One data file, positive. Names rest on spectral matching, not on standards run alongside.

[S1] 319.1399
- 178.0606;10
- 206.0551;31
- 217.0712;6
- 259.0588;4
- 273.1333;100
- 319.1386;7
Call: Ion C15H19N4O4+, likely [M+H]+ of C15H18N4O4; structure open. Elutes at 36.1 min.
Peak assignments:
  319.1386 = C15H19N4O4+ (precursor)
  273.1333 = C14H17N4O2+
  217.0712 = C10H9N4O2+
  206.0551 = C9H8N3O3+
  178.0606 = C8H8N3O2+
Possible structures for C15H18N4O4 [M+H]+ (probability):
  CCC(C)C(NC(=O)c1ccc2nc(C)[nH]c(=O)c2n1)C(=O)O (in silico) (15%)
  other (85%)

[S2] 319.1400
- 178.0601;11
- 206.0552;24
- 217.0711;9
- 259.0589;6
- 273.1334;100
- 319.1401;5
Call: Ion C15H19N4O4+, likely [M+H]+ of C15H18N4O4; structure open. Likely class: Carboxylic acids and derivatives. Elutes at 36.0 min.
Peak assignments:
  319.1401 = C15H19N4O4+ (precursor)
  273.1334 = C14H17N4O2+
  217.0711 = C10H9N4O2+
  206.0552 = C9H8N3O3+
  178.0601 = C8H8N3O2+
Possible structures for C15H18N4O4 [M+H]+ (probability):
  CCC(C)C(NC(=O)c1ccc2nc(C)[nH]c(=O)c2n1)C(=O)O (in silico) (15%)
  other (85%)

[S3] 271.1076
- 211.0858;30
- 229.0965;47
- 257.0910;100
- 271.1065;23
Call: Ion C15H15N2O3+, likely [M+H]+ of C15H14N2O3; structure open. Elutes at 36.1 min.
Peak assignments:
  271.1065 = C15H15N2O3+ (precursor)
  257.0910 = C14H13N2O3+
  229.0965 = C13H13N2O2+
  211.0858 = C13H11N2O+
Possible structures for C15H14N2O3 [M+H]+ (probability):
  Sphecoline C, COC(=O)c1cc2c([nH]c3ccccc32)c(C(C)O)n1 (14%)
  COC(=O)c1cc2c([nH]c3ccccc32)c(CCO)n1 (in silico) (4%)
  other (82%)

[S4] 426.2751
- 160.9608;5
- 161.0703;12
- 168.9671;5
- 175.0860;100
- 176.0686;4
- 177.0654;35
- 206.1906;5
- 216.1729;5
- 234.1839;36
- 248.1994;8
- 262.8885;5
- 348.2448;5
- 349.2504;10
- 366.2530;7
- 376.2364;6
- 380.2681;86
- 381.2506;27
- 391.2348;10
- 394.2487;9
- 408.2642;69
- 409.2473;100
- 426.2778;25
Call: Ion formula C25H36N3O3+; adduct and structure open. Elutes at 36.1 min.
Peak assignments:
  426.2778 = C25H36N3O3+ (precursor)
  409.2473 = C25H33N2O3+
  408.2642 = C25H34N3O2+
  394.2487 = C24H32N3O2+
  391.2348 = C25H31N2O2+
  381.2506 = C24H33N2O2+
  380.2681 = C24H34N3O+
  376.2364 = C24H30N3O+
  366.2530 = C23H32N3O+
  248.1994 = C16H26NO+
  234.1839 = C15H24NO+
  216.1729 = C15H22N+
  206.1906 = C14H24N+
  177.0654 = C9H9N2O2+
  175.0860 = C10H11N2O+
  161.0703 = C9H9N2O+

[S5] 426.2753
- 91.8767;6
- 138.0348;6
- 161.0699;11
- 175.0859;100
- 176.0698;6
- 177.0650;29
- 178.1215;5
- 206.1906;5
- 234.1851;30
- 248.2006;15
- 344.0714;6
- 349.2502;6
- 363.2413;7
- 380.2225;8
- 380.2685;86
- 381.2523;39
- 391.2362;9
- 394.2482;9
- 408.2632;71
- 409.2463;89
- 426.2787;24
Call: Ion formula C25H36N3O3+; adduct and structure open. Elutes at 36.1 min.
Peak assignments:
  426.2787 = C25H36N3O3+ (precursor)
  409.2463 = C25H33N2O3+
  408.2632 = C25H34N3O2+
  394.2482 = C24H32N3O2+
  391.2362 = C25H31N2O2+
  381.2523 = C24H33N2O2+
  380.2685 = C24H34N3O+
  380.2225 = C24H30NO3+
  363.2413 = C24H31N2O+
  248.2006 = C16H26NO+
  234.1851 = C15H24NO+
  206.1906 = C14H24N+
  178.1215 = C11H16NO+
  177.0650 = C9H9N2O2+
  176.0698 = C10H10NO2+
  175.0859 = C10H11N2O+
  161.0699 = C9H9N2O+

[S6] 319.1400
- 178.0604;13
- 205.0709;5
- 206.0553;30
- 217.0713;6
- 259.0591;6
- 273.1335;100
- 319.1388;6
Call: Ion C15H19N4O4+, likely [M+H]+ of C15H18N4O4; structure open. Likely class: Carboxylic acids and derivatives. Elutes at 36.0 min.
Peak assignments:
  319.1388 = C15H19N4O4+ (precursor)
  273.1335 = C14H17N4O2+
  217.0713 = C10H9N4O2+
  206.0553 = C9H8N3O3+
  205.0709 = C9H9N4O2+
  178.0604 = C8H8N3O2+
Possible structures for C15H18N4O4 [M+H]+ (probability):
  CCC(C)C(NC(=O)c1ccc2nc(C)[nH]c(=O)c2n1)C(=O)O (in silico) (15%)
  other (85%)

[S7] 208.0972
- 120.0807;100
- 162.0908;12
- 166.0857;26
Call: [M+H]+ of N-acetylphenylalanine (C11H13NO3); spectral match. CC(=O)NC(Cc1ccccc1)C(=O)O. Elutes at 36.1 min.
Peak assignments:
  166.0857 = C9H12NO2+
  162.0908 = C10H12NO+
  120.0807 = C8H10N+ phenylalanine immonium

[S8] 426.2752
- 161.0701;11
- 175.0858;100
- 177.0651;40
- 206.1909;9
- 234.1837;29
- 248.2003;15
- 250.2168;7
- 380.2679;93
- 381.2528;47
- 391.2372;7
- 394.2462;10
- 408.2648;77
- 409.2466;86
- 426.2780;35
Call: Ion formula C25H36N3O3+; adduct and structure open. Elutes at 36.0 min.
Peak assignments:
  426.2780 = C25H36N3O3+ (precursor)
  409.2466 = C25H33N2O3+
  408.2648 = C25H34N3O2+
  394.2462 = C24H32N3O2+
  391.2372 = C25H31N2O2+
  381.2528 = C24H33N2O2+
  380.2679 = C24H34N3O+
  250.2168 = C16H28NO+
  248.2003 = C16H26NO+
  234.1837 = C15H24NO+
  206.1909 = C14H24N+
  177.0651 = C9H9N2O2+
  175.0858 = C10H11N2O+
  161.0701 = C9H9N2O+

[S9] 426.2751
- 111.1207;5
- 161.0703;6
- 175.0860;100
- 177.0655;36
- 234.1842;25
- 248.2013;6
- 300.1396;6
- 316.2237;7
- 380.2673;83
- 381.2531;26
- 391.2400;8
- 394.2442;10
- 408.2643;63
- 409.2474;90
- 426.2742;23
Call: Ion formula C25H36N3O3+; adduct and structure open. Elutes at 36.0 min.
Peak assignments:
  426.2742 = C25H36N3O3+ (precursor)
  409.2474 = C25H33N2O3+
  408.2643 = C25H34N3O2+
  381.2531 = C24H33N2O2+
  380.2673 = C24H34N3O+
  248.2013 = C16H26NO+
  234.1842 = C15H24NO+
  177.0655 = C9H9N2O2+
  175.0860 = C10H11N2O+
  161.0703 = C9H9N2O+

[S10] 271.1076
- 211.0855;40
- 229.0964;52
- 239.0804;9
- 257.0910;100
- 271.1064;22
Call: Ion C15H15N2O3+, likely [M+H]+ of C15H14N2O3; structure open. Elutes at 36.0 min.
Peak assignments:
  271.1064 = C15H15N2O3+ (precursor)
  257.0910 = C14H13N2O3+
  239.0804 = C14H11N2O2+
  229.0964 = C13H13N2O2+
  211.0855 = C13H11N2O+
Possible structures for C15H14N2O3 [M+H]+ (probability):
  Sphecoline C, COC(=O)c1cc2c([nH]c3ccccc32)c(C(C)O)n1 (14%)
  COC(=O)c1cc2c([nH]c3ccccc32)c(CCO)n1 (in silico) (4%)
  other (82%)

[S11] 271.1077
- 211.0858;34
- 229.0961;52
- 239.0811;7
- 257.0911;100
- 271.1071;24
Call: Ion C15H15N2O3+, likely [M+H]+ of C15H14N2O3; structure open. Elutes at 36.0 min.
Peak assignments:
  271.1071 = C15H15N2O3+ (precursor)
  257.0911 = C14H13N2O3+
  239.0811 = C14H11N2O2+
  229.0961 = C13H13N2O2+
  211.0858 = C13H11N2O+
Possible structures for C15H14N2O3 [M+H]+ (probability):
  Sphecoline C, COC(=O)c1cc2c([nH]c3ccccc32)c(C(C)O)n1 (14%)
  COC(=O)c1cc2c([nH]c3ccccc32)c(CCO)n1 (in silico) (4%)
  other (82%)

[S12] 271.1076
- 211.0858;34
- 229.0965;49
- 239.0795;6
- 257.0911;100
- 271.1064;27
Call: Ion C15H15N2O3+, likely [M+H]+ of C15H14N2O3; structure open. Elutes at 36.1 min.
Peak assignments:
  271.1064 = C15H15N2O3+ (precursor)
  257.0911 = C14H13N2O3+
  239.0795 = C14H11N2O2+
  229.0965 = C13H13N2O2+
  211.0858 = C13H11N2O+
Possible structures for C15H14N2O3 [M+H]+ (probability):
  Sphecoline C, COC(=O)c1cc2c([nH]c3ccccc32)c(C(C)O)n1 (14%)
  COC(=O)c1cc2c([nH]c3ccccc32)c(CCO)n1 (in silico) (4%)
  other (82%)

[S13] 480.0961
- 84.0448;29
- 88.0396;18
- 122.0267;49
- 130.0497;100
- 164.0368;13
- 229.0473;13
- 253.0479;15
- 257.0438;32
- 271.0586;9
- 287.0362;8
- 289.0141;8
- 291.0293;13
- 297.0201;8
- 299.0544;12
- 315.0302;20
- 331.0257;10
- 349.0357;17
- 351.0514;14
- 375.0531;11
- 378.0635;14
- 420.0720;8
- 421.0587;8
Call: Ion C21H22NO10S+, likely [M+H]+ of C21H21NO10S; structure open. Elutes at 36.0 min.
Peak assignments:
  421.0587 = C19H17O9S+
  420.0720 = C19H18NO8S+
  378.0635 = C17H16NO7S+
  375.0531 = C18H15O7S+
  351.0514 = C16H15O7S+
  331.0257 = C16H11O6S+
  315.0302 = C16H11O5S+
  299.0544 = C16H11O6+
  297.0201 = C16H9O4S+
  289.0141 = C14H9O5S+
  287.0362 = C15H11O4S+
  257.0438 = C14H9O5+
  253.0479 = C15H9O4+
  164.0368 = C5H10NO3S+
  130.0497 = C5H8NO3+
  122.0267 = C3H8NO2S+
  88.0396 = C3H6NO2+
  84.0448 = C4H6NO+

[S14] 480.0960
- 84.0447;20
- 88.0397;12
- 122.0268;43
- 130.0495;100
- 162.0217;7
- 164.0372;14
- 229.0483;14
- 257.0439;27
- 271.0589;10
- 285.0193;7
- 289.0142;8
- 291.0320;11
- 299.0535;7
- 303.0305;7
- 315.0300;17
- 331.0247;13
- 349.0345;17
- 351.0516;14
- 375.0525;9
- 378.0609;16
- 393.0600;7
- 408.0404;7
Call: Ion C21H22NO10S+, likely [M+H]+ of C21H21NO10S; structure open. Elutes at 36.1 min.
Peak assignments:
  393.0600 = C21H13O8+
  375.0525 = C18H15O7S+
  351.0516 = C16H15O7S+
  303.0305 = C15H11O5S+
  289.0142 = C14H9O5S+
  271.0589 = C15H11O5+
  257.0439 = C14H9O5+
  229.0483 = C13H9O4+
  164.0372 = C5H10NO3S+
  162.0217 = C5H8NO3S+
  130.0495 = C5H8NO3+
  122.0268 = C3H8NO2S+
  88.0397 = C3H6NO2+
  84.0447 = C4H6NO+

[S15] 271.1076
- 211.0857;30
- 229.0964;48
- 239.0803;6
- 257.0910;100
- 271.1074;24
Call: Ion C15H15N2O3+, likely [M+H]+ of C15H14N2O3; structure open. Elutes at 36.0 min.
Peak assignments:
  271.1074 = C15H15N2O3+ (precursor)
  257.0910 = C14H13N2O3+
  239.0803 = C14H11N2O2+
  229.0964 = C13H13N2O2+
  211.0857 = C13H11N2O+
Possible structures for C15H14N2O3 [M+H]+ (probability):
  Sphecoline C, COC(=O)c1cc2c([nH]c3ccccc32)c(C(C)O)n1 (14%)
  COC(=O)c1cc2c([nH]c3ccccc32)c(CCO)n1 (in silico) (4%)
  other (82%)

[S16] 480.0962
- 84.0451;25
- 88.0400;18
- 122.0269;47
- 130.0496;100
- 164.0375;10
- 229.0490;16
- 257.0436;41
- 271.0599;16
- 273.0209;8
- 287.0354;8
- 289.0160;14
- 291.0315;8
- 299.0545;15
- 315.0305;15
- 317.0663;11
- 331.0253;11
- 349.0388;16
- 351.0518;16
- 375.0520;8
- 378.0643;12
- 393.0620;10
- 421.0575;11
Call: Ion C21H22NO10S+, likely [M+H]+ of C21H21NO10S; structure open. Elutes at 36.0 min.
Peak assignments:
  421.0575 = C19H17O9S+
  378.0643 = C17H16NO7S+
  375.0520 = C18H15O7S+
  351.0518 = C16H15O7S+
  331.0253 = C16H11O6S+
  315.0305 = C16H11O5S+
  299.0545 = C16H11O6+
  291.0315 = C14H11O5S+
  289.0160 = C14H9O5S+
  287.0354 = C15H11O4S+
  273.0209 = C14H9O4S+
  271.0599 = C15H11O5+
  257.0436 = C14H9O5+
  229.0490 = C13H9O4+
  164.0375 = C5H10NO3S+
  130.0496 = C5H8NO3+
  122.0269 = C3H8NO2S+
  88.0400 = C3H6NO2+
  84.0451 = C4H6NO+

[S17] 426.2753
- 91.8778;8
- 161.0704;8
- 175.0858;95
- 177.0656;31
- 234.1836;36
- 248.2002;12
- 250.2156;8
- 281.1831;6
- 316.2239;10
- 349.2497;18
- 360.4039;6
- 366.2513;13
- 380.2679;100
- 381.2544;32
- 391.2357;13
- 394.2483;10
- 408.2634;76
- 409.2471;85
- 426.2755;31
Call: Ion formula C25H36N3O3+; adduct and structure open. Elutes at 36.0 min.
Peak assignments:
  426.2755 = C25H36N3O3+ (precursor)
  409.2471 = C25H33N2O3+
  408.2634 = C25H34N3O2+
  394.2483 = C24H32N3O2+
  391.2357 = C25H31N2O2+
  381.2544 = C24H33N2O2+
  380.2679 = C24H34N3O+
  366.2513 = C23H32N3O+
  250.2156 = C16H28NO+
  248.2002 = C16H26NO+
  234.1836 = C15H24NO+
  177.0656 = C9H9N2O2+
  175.0858 = C10H11N2O+
  161.0704 = C9H9N2O+

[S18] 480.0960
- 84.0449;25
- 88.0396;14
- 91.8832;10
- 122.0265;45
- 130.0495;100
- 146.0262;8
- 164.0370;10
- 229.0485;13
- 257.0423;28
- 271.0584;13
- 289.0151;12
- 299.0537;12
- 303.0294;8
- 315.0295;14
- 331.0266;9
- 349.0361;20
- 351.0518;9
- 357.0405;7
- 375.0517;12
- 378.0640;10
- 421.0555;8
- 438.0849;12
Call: Ion C21H22NO10S+, likely [M+H]+ of C21H21NO10S; structure open. Elutes at 36.0 min.
Peak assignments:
  438.0849 = C19H20NO9S+
  421.0555 = C19H17O9S+
  378.0640 = C17H16NO7S+
  375.0517 = C18H15O7S+
  357.0405 = C18H13O6S+
  351.0518 = C16H15O7S+
  349.0361 = C16H13O7S+
  331.0266 = C16H11O6S+
  299.0537 = C16H11O6+
  289.0151 = C14H9O5S+
  229.0485 = C13H9O4+
  164.0370 = C5H10NO3S+
  146.0262 = C5H8NO2S+
  130.0495 = C5H8NO3+
  122.0265 = C3H8NO2S+
  88.0396 = C3H6NO2+
  84.0449 = C4H6NO+

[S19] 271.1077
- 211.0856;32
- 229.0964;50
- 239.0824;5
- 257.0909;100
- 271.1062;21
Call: Ion C15H15N2O3+, likely [M+H]+ of C15H14N2O3; structure open. Elutes at 36.0 min.
Peak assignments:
  271.1062 = C15H15N2O3+ (precursor)
  257.0909 = C14H13N2O3+
  239.0824 = C14H11N2O2+
  229.0964 = C13H13N2O2+
  211.0856 = C13H11N2O+
Possible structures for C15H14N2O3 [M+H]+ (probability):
  Sphecoline C, COC(=O)c1cc2c([nH]c3ccccc32)c(C(C)O)n1 (14%)
  COC(=O)c1cc2c([nH]c3ccccc32)c(CCO)n1 (in silico) (4%)
  other (82%)

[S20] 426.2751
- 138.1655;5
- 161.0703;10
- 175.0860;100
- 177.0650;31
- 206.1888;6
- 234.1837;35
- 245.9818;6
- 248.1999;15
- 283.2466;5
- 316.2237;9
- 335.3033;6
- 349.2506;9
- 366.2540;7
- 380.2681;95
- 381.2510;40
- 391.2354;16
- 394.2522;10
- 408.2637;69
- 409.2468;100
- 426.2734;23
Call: Ion formula C25H36N3O3+; adduct and structure open. Elutes at 36.1 min.
Peak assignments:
  426.2734 = C25H36N3O3+ (precursor)
  409.2468 = C25H33N2O3+
  408.2637 = C25H34N3O2+
  391.2354 = C25H31N2O2+
  381.2510 = C24H33N2O2+
  380.2681 = C24H34N3O+
  366.2540 = C23H32N3O+
  248.1999 = C16H26NO+
  234.1837 = C15H24NO+
  206.1888 = C14H24N+
  177.0650 = C9H9N2O2+
  175.0860 = C10H11N2O+
  161.0703 = C9H9N2O+

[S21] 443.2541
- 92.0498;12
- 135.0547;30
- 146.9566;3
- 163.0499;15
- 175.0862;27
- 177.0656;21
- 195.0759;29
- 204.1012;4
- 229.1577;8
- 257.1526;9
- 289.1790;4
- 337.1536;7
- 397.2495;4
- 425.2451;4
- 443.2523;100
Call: Ion C25H35N2O5+, likely [M+H]+ of C25H34N2O5; structure open. Elutes at 36.1 min.
Peak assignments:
  443.2523 = C25H35N2O5+ (precursor)
  425.2451 = C25H33N2O4+
  397.2495 = C24H33N2O3+
  289.1790 = C18H25O3+
  257.1526 = C17H21O2+
  229.1577 = C16H21O+
  204.1012 = C12H14NO2+
  195.0759 = C9H11N2O3+
  177.0656 = C9H9N2O2+
  175.0862 = C10H11N2O+
  163.0499 = C8H7N2O2+
  135.0547 = C7H7N2O+
  92.0498 = C6H6N+

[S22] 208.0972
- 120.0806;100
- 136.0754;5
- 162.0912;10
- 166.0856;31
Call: Level 2: N-acetylphenylalanine | C11H13NO3 | [M+H]+ | CC(=O)NC(Cc1ccccc1)C(=O)O. Elutes at 36.1 min.
Peak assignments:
  166.0856 = C9H12NO2+
  162.0912 = C10H12NO+
  120.0806 = C8H10N+ phenylalanine immonium

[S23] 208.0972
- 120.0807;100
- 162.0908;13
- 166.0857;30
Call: N-acetylphenylalanine, C11H13NO3, [M+H]+, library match (level 2). SMILES CC(=O)NC(Cc1ccccc1)C(=O)O Isomers are not excluded. Elutes at 36.0 min.
Peak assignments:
  166.0857 = C9H12NO2+
  162.0908 = C10H12NO+
  120.0807 = C8H10N+ phenylalanine immonium

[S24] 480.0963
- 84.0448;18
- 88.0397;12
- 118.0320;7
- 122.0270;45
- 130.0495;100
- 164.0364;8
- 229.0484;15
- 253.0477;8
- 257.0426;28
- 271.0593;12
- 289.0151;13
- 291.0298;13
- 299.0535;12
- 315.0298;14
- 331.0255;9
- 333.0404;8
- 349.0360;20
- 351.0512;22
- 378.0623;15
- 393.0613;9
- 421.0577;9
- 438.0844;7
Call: Ion C21H22NO10S+, likely [M+H]+ of C21H21NO10S; structure open. Likely class: Carboxylic acids and derivatives. Elutes at 36.0 min.
Peak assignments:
  438.0844 = C19H20NO9S+
  421.0577 = C19H17O9S+
  378.0623 = C17H16NO7S+
  351.0512 = C16H15O7S+
  349.0360 = C16H13O7S+
  331.0255 = C16H11O6S+
  291.0298 = C14H11O5S+
  289.0151 = C14H9O5S+
  271.0593 = C15H11O5+
  253.0477 = C15H9O4+
  229.0484 = C13H9O4+
  164.0364 = C5H10NO3S+
  130.0495 = C5H8NO3+
  122.0270 = C3H8NO2S+
  118.0320 = C4H8NOS+
  88.0397 = C3H6NO2+
  84.0448 = C4H6NO+

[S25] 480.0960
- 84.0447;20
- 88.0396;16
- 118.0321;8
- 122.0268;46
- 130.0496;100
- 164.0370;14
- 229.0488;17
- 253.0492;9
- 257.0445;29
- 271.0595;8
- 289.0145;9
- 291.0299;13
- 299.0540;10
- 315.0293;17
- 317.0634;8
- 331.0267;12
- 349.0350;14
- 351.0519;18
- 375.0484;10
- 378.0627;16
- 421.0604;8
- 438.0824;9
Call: Ion C21H22NO10S+, likely [M+H]+ of C21H21NO10S; structure open. Likely class: Carboxylic acids and derivatives. Elutes at 36.1 min.
Peak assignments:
  438.0824 = C19H20NO9S+
  421.0604 = C19H17O9S+
  378.0627 = C17H16NO7S+
  375.0484 = C21H11O7+
  351.0519 = C16H15O7S+
  331.0267 = C16H11O6S+
  299.0540 = C16H11O6+
  291.0299 = C14H11O5S+
  289.0145 = C14H9O5S+
  271.0595 = C15H11O5+
  257.0445 = C14H9O5+
  253.0492 = C15H9O4+
  229.0488 = C13H9O4+
  164.0370 = C5H10NO3S+
  130.0496 = C5H8NO3+
  122.0268 = C3H8NO2S+
  118.0321 = C4H8NOS+
  88.0396 = C3H6NO2+
  84.0447 = C4H6NO+

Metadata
Species: Streptomyces coelicolor
Instrument: Diones UltiMate 3000
Preparation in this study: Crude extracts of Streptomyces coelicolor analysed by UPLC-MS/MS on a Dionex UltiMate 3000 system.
Dataset: Streptomyces data August 2019
Accession: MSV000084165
